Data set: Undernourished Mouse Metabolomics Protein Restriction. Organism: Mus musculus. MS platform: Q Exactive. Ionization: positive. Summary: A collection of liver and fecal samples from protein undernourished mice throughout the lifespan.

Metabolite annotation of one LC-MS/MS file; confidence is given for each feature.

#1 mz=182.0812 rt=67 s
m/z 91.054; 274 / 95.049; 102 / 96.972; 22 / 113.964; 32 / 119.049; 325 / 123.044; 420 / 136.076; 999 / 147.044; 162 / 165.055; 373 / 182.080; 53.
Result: Putatively Tyrosine (C9H11NO3, [M+H]+): NC(Cc1ccc(O)cc1)C(=O)O.
Peak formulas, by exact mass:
91.054 = C7H7+
95.049 = C6H7O+
119.049 = C8H7O+
123.044 = C7H7O2+
136.076 = C8H10NO+
147.044 = C9H7O2+
165.055 = C9H9O3+
182.080 = precursor

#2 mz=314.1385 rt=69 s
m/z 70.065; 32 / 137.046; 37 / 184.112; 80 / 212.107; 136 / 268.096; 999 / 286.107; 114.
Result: Coumarin 314, CCOC(=O)c1cc2cc3c4c(c2oc1=O)CCCN4CCC3 or a close isomer (C18H19NO4, [M+H]+).
Ranked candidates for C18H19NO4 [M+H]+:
0.45 Coumarin 314, CCOC(=O)c1cc2cc3c4c(c2oc1=O)CCCN4CCC3
0.55 something else
Peak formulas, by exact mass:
184.112 = C13H14N+
212.107 = C14H14NO+
268.096 = C16H14NO3+
286.107 = C16H16NO4+

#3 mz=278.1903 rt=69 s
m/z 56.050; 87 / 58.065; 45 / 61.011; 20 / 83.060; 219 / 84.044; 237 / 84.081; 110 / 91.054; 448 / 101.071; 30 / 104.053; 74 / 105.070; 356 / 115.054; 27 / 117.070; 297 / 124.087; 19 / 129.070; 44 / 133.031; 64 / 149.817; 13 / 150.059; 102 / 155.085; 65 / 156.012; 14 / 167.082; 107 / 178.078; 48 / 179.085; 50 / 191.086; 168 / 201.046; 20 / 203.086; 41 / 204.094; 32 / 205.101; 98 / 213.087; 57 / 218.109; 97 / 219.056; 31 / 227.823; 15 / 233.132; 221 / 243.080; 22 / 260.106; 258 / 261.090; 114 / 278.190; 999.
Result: Composition C20H24N+; not identified further.
Peak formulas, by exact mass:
56.050 = C3H6N+
58.065 = C3H8N+
84.081 = C5H10N+
91.054 = C7H7+
105.070 = C8H9+
115.054 = C9H7+
117.070 = C9H9+
129.070 = C10H9+
155.085 = C12H11+
178.078 = C14H10+•
179.085 = C14H11+
191.086 = C15H11+
205.101 = C16H13+
218.109 = C17H14+•
233.132 = C18H17+
278.190 = precursor
